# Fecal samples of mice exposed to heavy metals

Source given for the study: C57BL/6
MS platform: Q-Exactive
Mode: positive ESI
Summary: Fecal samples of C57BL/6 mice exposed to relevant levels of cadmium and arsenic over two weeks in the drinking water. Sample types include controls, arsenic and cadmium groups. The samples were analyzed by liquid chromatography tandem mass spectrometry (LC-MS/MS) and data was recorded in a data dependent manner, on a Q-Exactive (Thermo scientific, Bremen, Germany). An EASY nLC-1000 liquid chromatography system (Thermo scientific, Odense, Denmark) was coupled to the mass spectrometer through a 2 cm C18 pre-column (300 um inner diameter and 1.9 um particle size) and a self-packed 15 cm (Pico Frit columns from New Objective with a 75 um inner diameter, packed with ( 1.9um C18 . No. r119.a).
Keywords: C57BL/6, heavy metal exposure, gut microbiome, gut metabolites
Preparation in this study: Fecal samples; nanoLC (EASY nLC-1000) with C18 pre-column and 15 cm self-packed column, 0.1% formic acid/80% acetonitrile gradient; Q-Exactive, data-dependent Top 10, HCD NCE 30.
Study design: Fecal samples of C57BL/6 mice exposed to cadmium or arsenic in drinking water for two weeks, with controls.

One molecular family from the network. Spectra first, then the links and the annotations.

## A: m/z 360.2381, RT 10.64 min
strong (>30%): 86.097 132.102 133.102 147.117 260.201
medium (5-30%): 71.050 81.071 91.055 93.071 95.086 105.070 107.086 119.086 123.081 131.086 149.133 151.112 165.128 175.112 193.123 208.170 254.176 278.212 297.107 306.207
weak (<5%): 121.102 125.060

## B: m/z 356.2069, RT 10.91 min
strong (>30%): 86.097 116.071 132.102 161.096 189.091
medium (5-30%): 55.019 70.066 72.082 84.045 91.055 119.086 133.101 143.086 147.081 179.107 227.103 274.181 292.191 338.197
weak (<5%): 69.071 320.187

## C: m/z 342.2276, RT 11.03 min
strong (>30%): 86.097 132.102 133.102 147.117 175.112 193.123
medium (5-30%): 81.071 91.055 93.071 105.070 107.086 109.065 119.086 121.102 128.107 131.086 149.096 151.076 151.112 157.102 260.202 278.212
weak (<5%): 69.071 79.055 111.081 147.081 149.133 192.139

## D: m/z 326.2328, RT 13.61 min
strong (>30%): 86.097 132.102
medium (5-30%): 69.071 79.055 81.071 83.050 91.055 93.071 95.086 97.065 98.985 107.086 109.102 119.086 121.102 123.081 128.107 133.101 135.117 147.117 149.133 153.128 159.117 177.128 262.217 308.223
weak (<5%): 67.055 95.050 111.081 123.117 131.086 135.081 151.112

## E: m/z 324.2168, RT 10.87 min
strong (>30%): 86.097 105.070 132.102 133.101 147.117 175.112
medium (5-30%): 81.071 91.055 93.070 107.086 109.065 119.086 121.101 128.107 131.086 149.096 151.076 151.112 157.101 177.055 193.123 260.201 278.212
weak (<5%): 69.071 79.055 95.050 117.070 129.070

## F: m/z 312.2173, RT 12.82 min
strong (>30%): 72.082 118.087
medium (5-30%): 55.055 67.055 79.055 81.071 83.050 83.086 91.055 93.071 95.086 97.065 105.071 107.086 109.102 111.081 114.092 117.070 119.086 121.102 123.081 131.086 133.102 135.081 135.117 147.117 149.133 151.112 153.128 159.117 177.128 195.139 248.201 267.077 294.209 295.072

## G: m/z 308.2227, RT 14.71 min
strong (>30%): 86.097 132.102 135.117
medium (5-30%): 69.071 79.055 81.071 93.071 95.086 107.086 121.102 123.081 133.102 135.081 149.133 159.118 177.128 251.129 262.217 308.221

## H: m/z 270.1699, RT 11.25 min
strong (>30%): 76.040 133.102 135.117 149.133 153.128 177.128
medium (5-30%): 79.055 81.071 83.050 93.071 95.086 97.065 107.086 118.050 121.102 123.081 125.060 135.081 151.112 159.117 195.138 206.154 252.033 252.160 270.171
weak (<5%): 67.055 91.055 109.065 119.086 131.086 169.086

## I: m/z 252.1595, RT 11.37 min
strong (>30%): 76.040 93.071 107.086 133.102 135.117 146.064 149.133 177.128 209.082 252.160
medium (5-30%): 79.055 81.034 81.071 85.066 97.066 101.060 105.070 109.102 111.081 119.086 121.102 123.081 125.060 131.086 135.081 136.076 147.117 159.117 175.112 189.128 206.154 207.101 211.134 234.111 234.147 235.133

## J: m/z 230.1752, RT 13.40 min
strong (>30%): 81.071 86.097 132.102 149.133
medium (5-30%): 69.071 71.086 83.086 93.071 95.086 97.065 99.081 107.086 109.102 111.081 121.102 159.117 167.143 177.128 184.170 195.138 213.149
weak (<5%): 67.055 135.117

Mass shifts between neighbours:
E to C: +18.011, +H2O
E to D: +2.016, +H2
E to A: +36.021, +H4O2
C to B: +13.979, +O -H2
F to D: +14.016, +CH2
G to D: +18.010, +H2O
H to D: +56.063, +C4H8
J to G: +78.048, +C6H6
I to H: +18.010, +H2O

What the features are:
E: Tentative: JA-L-Ile (C18H29NO4, [M+H]+), CCC=CCC1C(=O)CCC1CC(=O)NC(C(=O)O)C(C)CC, or a close isomer.
C: Likely formula C18H31NO5 ([M+H]+, ion C18H32NO5+). Likely class: Carboxylic acids and derivatives.
D: The ion is C18H32NO4+. Likely class: Carboxylic acids and derivatives.
A: Likely formula C18H33NO6 ([M+H]+, ion C18H34NO6+). Likely class: Carboxylic acids and derivatives.
B: The ion is C18H30NO6+. Likely class: Carboxylic acids and derivatives. Confidence 0.99.
F: Peaks explained: 135.117 C10H15+, 118.087 C5H12NO2+, 72.082 C4H10N+. Likely formula C17H29NO4 ([M+H]+, ion C17H30NO4+). Likely class: Carboxylic acids and derivatives. Confidence 0.83.
G: Assigned ions: 135.117 C10H15+, 132.102 C6H14NO2+, 86.097 C5H12N+. The ion is C18H30NO3+. Likely class: Carboxylic acids and derivatives. Confidence 1.00.
H: Likely formula C14H23NO4 ([M+H]+, ion C14H24NO4+).
J: The ion is C12H24NO3+. Likely class: Carboxylic acids and derivatives.
I: The ion is C14H22NO3+. Confidence 0.99.
